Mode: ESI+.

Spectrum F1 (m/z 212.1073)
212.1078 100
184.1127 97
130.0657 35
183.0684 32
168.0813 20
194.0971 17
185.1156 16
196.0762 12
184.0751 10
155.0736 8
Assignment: The ion is C14H14NO+. It comes off at 768 s.
Ranked candidates for C14H13NO [M+H]+: 13% 2-ethylidene-4,9-dihydro-3H-carbazol-1-one, CC=C1CCc2c([nH]c3ccccc23)C1=O | 4% 1-ethyl-9H-carbazol-2-ol, CCc1c(O)ccc2c1[nH]c1ccccc12 | 83% other
Annotated peaks: 130.0657 = C9H8N+ | 168.0813 = C12H10N+ | 183.0684 = C12H9NO+• | 184.0751 = C12H10NO+ | 184.1127 = C13H14N+ | 194.0971 = C14H12N+ | 196.0762 = C13H10NO+ | 212.1078 = precursor

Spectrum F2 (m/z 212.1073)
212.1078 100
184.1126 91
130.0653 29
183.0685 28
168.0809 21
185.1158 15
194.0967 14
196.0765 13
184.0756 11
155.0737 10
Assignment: The ion is C14H14NO+. It comes off at 770 s.
Ranked candidates for C14H13NO [M+H]+: 13% 2-ethylidene-4,9-dihydro-3H-carbazol-1-one, CC=C1CCc2c([nH]c3ccccc23)C1=O | 4% 1-ethyl-9H-carbazol-2-ol, CCc1c(O)ccc2c1[nH]c1ccccc12 | 83% other
Annotated peaks: 130.0653 = C9H8N+ | 155.0737 = C11H9N+• | 168.0809 = C12H10N+ | 183.0685 = C12H9NO+• | 184.0756 = C12H10NO+ | 184.1126 = C13H14N+ | 194.0967 = C14H12N+ | 196.0765 = C13H10NO+ | 212.1078 = precursor

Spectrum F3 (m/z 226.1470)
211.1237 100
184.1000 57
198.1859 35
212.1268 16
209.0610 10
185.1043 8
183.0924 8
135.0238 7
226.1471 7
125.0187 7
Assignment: Not annotated. It comes off at 771 s.

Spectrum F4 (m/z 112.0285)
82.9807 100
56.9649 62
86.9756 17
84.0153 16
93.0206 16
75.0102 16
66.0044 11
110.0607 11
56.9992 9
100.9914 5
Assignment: Unassigned. It comes off at 785 s.

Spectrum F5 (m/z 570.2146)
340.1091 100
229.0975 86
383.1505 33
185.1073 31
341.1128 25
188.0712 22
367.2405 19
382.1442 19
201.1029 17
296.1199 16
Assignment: Not annotated. It comes off at 792 s.

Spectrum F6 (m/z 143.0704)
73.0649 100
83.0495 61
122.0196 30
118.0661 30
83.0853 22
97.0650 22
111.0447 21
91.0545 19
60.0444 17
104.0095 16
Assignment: The ion is C7H11O3+. It comes off at 796 s.
Ranked candidates for C7H10O3 [M+H]+: 23% 4-methoxy-5,5-dimethylfuran-2-one, COC1=CC(=O)OC1(C)C | 3% 5-methoxy-3,5-dimethylfuran-2-one, COC1(C)C=C(C)C(=O)O1 | 3% 5-methoxy-4,5-dimethylfuran-2-one, COC1(C)OC(=O)C=C1C | 71% other
Annotated peaks: 73.0649 = C4H9O+ | 83.0495 = C5H7O+ | 97.0650 = C6H9O+ | 111.0447 = C6H7O2+

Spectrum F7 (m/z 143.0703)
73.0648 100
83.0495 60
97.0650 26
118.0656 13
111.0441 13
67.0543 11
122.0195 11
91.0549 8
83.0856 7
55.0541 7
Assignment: The ion is C7H11O3+. It comes off at 799 s.
Ranked candidates for C7H10O3 [M+H]+: 23% 4-methoxy-5,5-dimethylfuran-2-one, COC1=CC(=O)OC1(C)C | 3% 5-methoxy-3,5-dimethylfuran-2-one, COC1(C)C=C(C)C(=O)O1 | 3% 5-methoxy-4,5-dimethylfuran-2-one, COC1(C)OC(=O)C=C1C | 71% other
Annotated peaks: 55.0541 = C4H7+ | 67.0543 = C5H7+ | 73.0648 = C4H9O+ | 83.0495 = C5H7O+ | 97.0650 = C6H9O+ | 111.0441 = C6H7O2+

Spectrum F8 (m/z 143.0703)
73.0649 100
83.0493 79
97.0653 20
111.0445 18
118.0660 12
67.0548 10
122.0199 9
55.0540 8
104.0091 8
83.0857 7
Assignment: The ion is C7H11O3+. It comes off at 801 s.
Ranked candidates for C7H10O3 [M+H]+: 23% 4-methoxy-5,5-dimethylfuran-2-one, COC1=CC(=O)OC1(C)C | 3% 5-methoxy-3,5-dimethylfuran-2-one, COC1(C)C=C(C)C(=O)O1 | 3% 5-methoxy-4,5-dimethylfuran-2-one, COC1(C)OC(=O)C=C1C | 71% other
Annotated peaks: 55.0540 = C4H7+ | 67.0548 = C5H7+ | 73.0649 = C4H9O+ | 83.0493 = C5H7O+ | 97.0653 = C6H9O+ | 111.0445 = C6H7O2+

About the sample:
Acquired on: maXis
Preparation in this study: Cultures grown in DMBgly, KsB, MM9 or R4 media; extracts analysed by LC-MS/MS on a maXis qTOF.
This injection: medium: DMBgly; run type: medium control
Title: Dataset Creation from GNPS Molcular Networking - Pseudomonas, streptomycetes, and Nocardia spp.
